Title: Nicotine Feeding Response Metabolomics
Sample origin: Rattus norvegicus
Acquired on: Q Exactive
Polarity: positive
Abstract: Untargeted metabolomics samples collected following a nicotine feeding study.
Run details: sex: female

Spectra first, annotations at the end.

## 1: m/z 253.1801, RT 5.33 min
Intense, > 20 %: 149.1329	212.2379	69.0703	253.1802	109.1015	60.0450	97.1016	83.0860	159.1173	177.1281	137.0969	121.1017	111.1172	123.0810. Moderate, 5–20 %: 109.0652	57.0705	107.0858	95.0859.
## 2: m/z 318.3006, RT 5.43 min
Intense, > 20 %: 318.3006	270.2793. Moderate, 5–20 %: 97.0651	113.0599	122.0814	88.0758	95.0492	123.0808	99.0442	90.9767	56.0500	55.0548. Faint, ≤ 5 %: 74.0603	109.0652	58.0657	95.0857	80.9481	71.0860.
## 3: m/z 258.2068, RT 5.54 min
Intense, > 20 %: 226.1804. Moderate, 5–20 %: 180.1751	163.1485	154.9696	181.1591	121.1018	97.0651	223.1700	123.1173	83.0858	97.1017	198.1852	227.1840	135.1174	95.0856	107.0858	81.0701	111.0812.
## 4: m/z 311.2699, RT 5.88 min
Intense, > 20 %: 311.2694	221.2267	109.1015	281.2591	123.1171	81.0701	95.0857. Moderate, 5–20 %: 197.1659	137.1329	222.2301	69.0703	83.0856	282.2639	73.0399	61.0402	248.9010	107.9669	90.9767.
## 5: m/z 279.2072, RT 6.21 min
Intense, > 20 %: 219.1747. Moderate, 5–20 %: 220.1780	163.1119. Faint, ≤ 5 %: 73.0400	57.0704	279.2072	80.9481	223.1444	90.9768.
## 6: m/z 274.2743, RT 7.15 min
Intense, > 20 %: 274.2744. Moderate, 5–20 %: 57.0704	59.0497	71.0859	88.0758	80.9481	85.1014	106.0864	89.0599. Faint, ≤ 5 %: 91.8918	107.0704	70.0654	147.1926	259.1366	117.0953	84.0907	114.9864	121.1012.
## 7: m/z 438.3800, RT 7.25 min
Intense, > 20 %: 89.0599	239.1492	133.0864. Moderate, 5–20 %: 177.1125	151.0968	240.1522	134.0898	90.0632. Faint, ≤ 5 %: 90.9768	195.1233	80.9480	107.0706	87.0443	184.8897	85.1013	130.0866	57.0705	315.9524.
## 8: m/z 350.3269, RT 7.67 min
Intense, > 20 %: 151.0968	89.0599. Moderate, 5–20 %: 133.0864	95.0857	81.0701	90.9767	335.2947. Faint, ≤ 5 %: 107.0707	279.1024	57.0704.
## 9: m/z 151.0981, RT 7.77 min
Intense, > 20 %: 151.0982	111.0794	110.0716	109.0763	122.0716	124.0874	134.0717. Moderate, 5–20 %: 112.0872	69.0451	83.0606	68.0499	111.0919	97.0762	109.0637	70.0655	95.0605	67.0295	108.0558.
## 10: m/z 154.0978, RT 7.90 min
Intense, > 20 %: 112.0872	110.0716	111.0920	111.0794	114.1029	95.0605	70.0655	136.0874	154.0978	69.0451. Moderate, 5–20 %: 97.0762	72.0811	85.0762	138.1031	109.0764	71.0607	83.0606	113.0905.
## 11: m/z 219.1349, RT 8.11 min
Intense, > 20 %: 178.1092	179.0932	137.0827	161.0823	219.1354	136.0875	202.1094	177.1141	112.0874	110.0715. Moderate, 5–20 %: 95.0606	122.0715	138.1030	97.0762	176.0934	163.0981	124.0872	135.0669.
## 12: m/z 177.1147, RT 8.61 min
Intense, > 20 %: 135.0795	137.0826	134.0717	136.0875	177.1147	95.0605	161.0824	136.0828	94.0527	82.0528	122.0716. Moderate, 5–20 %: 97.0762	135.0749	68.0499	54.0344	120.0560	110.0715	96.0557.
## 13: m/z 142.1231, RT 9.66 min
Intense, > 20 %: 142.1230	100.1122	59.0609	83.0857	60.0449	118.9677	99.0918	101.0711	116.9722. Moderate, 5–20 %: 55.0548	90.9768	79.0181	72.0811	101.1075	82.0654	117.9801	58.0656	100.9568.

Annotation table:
1 (253.1801): The ion is C15H25O3+.
Peak formulas, by exact mass: 57.0705 = C4H9+; 69.0703 = C5H9+; 83.0860 = C6H11+; 95.0859 = C7H11+; 97.1016 = C7H13+; 107.0858 = C8H11+; 109.0652 = C7H9O+; 109.1015 = C8H13+; 111.1172 = C8H15+; 121.1017 = C9H13+; 123.0810 = C8H11O+; 137.0969 = C9H13O+; 149.1329 = C11H17+; 159.1173 = C12H15+ (C3H10O3 lost); 177.1281 = C12H17O+ (C3H8O2 lost); 253.1802 = C15H25O3+ (precursor)
2 (318.3006): Ion formula probably C18H40NO3+. (p = 0.83).
Peak formulas, by exact mass: 55.0548 = C4H7+; 56.0500 = C3H6N+; 58.0657 = C3H8N+; 71.0860 = C5H11+; 74.0603 = C3H8NO+; 88.0758 = C4H10NO+; 95.0492 = C6H7O+; 95.0857 = C7H11+; 97.0651 = C6H9O+; 99.0442 = C5H7O2+; 109.0652 = C7H9O+; 113.0599 = C6H9O2+; 122.0814 = C4H12NO3+; 123.0808 = C8H11O+; 270.2793 = C17H36NO+ (CH4O2 lost); 318.3006 = C18H40NO3+ (precursor)
3 (258.2068): Likely formula C14H27NO3 ([M+H]+, ion C14H28NO3+). Likely class: Fatty Acyls.
Structure candidates for C14H27NO3 [M+H]+, most likely first: COC(=O)CCCCCCCCCCCC(N)=O (in silico) (0.09); 14-amino-14-oxotetradecanoic acid, NC(=O)CCCCCCCCCCCCC(=O)O (in silico) (0.03); other (0.88)
Peak formulas, by exact mass: 81.0701 = C6H9+; 83.0858 = C6H11+; 95.0856 = C7H11+; 97.0651 = C6H9O+; 97.1017 = C7H13+; 107.0858 = C8H11+; 111.0812 = C7H11O+; 121.1018 = C9H13+; 123.1173 = C9H15+; 135.1174 = C10H15+; 163.1485 = C12H19+ (C2H9NO3 lost); 180.1751 = C12H22N+ (C2H6O3 lost); 181.1591 = C12H21O+ (C2H7NO2 lost); 198.1852 = C12H24NO+ (C2H4O2 lost); 223.1700 = C14H23O2+ (H2O + NH3 lost); 226.1804 = C13H24NO2+ (CH4O lost)
4 (311.2699): The ion is C18H35N2O2+.
Peak formulas, by exact mass: 69.0703 = C5H9+; 73.0399 = C2H5N2O+; 81.0701 = C6H9+; 83.0856 = C6H11+; 95.0857 = C7H11+; 109.1015 = C8H13+; 123.1171 = C9H15+; 137.1329 = C10H17+; 197.1659 = C11H21N2O+; 221.2267 = C16H29+ (C2H6N2O2 lost); 281.2591 = C17H33N2O+ (CH2O lost); 311.2694 = C18H35N2O2+ (precursor)
5 (279.2072): Likely formula C16H26N2O2 ([M+H]+, ion C16H27N2O2+). Likely class: Benzene and substituted derivatives. (p = 0.99).
Structure candidates for C16H26N2O2 [M+H]+, most likely first: (3,5-ditert-butyl-4-hydroxyphenyl)methylurea, CC(C)(C)c1cc(CNC(N)=O)cc(C(C)(C)C)c1O (0.30); CN(Cc1cc(C(C)(C)C)c(O)c(C(C)(C)C)c1)N=O (in silico) (0.09); other (0.61)
Peak formulas, by exact mass: 73.0400 = C2H5N2O+; 163.1119 = C11H15O+; 219.1747 = C15H23O+ (CH4N2O lost); 279.2072 = C16H27N2O2+ (precursor)
6 (274.2743): The ion is C16H36NO2+. (p = 1.00).
Peak formulas, by exact mass: 57.0704 = C4H9+; 59.0497 = C3H7O+; 70.0654 = C4H8N+; 71.0859 = C5H11+; 85.1014 = C6H13+; 88.0758 = C4H10NO+; 106.0864 = C4H12NO2+; 121.1012 = C9H13+; 274.2744 = C16H36NO2+ (precursor)
7 (438.3800): Likely formula C23H48O6 ([M+NH4]+, ion C23H52NO6+). Likely class: Organooxygen compounds. (p = 0.90).
Structure candidates for C23H48O6 [M+NH4]+, most likely first: 2-[2-[2-[2-(2-tridecoxyethoxy)ethoxy]ethoxy]ethoxy]ethanol, CCCCCCCCCCCCCOCCOCCOCCOCCOCCO (0.13); CCCCCCCCCCCC(C)OCCOCCOCCOCCOCCO (in silico) (0.08); CCCCCCCC(CCCCC)OCCOCCOCCOCCOCCO (0.03); other (0.76)
Peak formulas, by exact mass: 151.0968 = C6H15O4+; 239.1492 = C10H23O6+
8 (350.3269): Likely formula C19H40O4 ([M+NH4]+, ion C19H44NO4+).
Structure candidates for C19H40O4 [M+NH4]+, most likely first: 2-[2-(2-tridecoxyethoxy)ethoxy]ethanol, CCCCCCCCCCCCCOCCOCCOCCO (0.50); 2-[2-(2-tridecan-2-yloxyethoxy)ethoxy]ethanol, CCCCCCCCCCCC(C)OCCOCCOCCO (0.09); other (0.41)
Peak formulas, by exact mass: 57.0704 = C4H9+; 81.0701 = C6H9+; 95.0857 = C7H11+; 107.0707 = C4H11O3+; 151.0968 = C6H15O4+
9 (151.0981): The ion is C7H11N4+. (p = 0.99).
Peak formulas, by exact mass: 67.0295 = C3H3N2+ (C4H8N2 lost); 68.0499 = C4H6N+ (C3H5N3 lost); 69.0451 = C3H5N2+ (C4H6N2 lost); 70.0655 = C4H8N+ (C3H3N3 lost); 83.0606 = C4H7N2+ (C3H4N2 lost); 95.0605 = C5H7N2+ (C2H4N2 lost); 97.0762 = C5H9N2+ (C2H2N2 lost); 108.0558 = C5H6N3+ (C2H5N lost); 109.0637 = C5H7N3+•; 109.0763 = C6H9N2+ (CH2N2 lost); 110.0716 = C5H8N3+ (C2H3N lost); 111.0919 = C6H11N2+ (CN2 lost); 112.0872 = C5H10N3+ (C2HN lost); 122.0716 = C6H8N3+ (CH3N lost); 124.0874 = C6H10N3+ (HCN lost); 134.0717 = C7H8N3+ (NH3 lost); 151.0982 = C7H11N4+ (precursor)
10 (154.0978): The ion is C7H12N3O+.
Peak formulas, by exact mass: 69.0451 = C3H5N2+ (C4H7NO lost); 70.0655 = C4H8N+ (C3H4N2O lost); 71.0607 = C3H7N2+ (C4H5NO lost); 72.0811 = C4H10N+ (C3H2N2O lost); 83.0606 = C4H7N2+ (C3H5NO lost); 85.0762 = C4H9N2+ (C3H3NO lost); 95.0605 = C5H7N2+ (C2H5NO lost); 97.0762 = C5H9N2+ (C2H3NO lost); 109.0764 = C6H9N2+ (CH3NO lost); 110.0716 = C5H8N3+ (C2H4O lost); 111.0920 = C6H11N2+ (HNCO lost); 112.0872 = C5H10N3+ (C2H2O lost); 136.0874 = C7H10N3+ (H2O lost); 154.0978 = C7H12N3O+ (precursor)
11 (219.1349): The ion is C10H15N6+.
Peak formulas, by exact mass: 95.0606 = C5H7N2+; 97.0762 = C5H9N2+; 110.0715 = C5H8N3+; 112.0874 = C5H10N3+; 122.0715 = C6H8N3+ (C4H7N3 lost); 124.0872 = C6H10N3+ (C4H5N3 lost); 135.0669 = C6H7N4+ (C4H8N2 lost); 136.0875 = C7H10N3+ (C3H5N3 lost); 137.0827 = C6H9N4+ (C4H6N2 lost); 138.1030 = C7H12N3+ (C3H3N3 lost); 161.0823 = C8H9N4+ (C2H6N2 lost); 163.0981 = C8H11N4+ (C2H4N2 lost); 176.0934 = C8H10N5+ (C2H5N lost); 178.1092 = C8H12N5+ (C2H3N lost); 202.1094 = C10H12N5+ (NH3 lost); 219.1354 = C10H15N6+ (precursor)
12 (177.1147): The ion is C9H13N4+. (p = 0.91).
Peak formulas, by exact mass: 54.0344 = C3H4N+; 68.0499 = C4H6N+; 94.0527 = C5H6N2+•; 95.0605 = C5H7N2+ (C4H6N2 lost); 96.0557 = C4H6N3+ (C5H7N lost); 97.0762 = C5H9N2+ (C4H4N2 lost); 110.0715 = C5H8N3+ (C4H5N lost); 120.0560 = C6H6N3+ (C3H7N lost); 122.0716 = C6H8N3+ (C3H5N lost); 134.0717 = C7H8N3+ (C2H5N lost); 135.0795 = C7H9N3+•; 136.0875 = C7H10N3+ (C2H3N lost); 137.0826 = C6H9N4+ (C3H4 lost); 161.0824 = C8H9N4+ (CH4 lost); 177.1147 = C9H13N4+ (precursor)
13 (142.1231): The ion is C8H16NO+. (p = 0.94).
Structure candidates for C8H15NO [M+H]+, most likely first: N-Cyclohexylacetamide, CC(=O)NC1CCCCC1 (0.18); other (0.82)
Peak formulas, by exact mass: 55.0548 = C4H7+ (C4H9NO lost); 58.0656 = C3H8N+ (C5H8O lost); 60.0449 = C2H6NO+ (C6H10 lost); 72.0811 = C4H10N+ (C4H6O lost); 82.0654 = C5H8N+ (C3H8O lost); 83.0857 = C6H11+ (C2H5NO lost); 100.1122 = C6H14N+ (C2H2O lost); 142.1230 = C8H16NO+ (precursor)
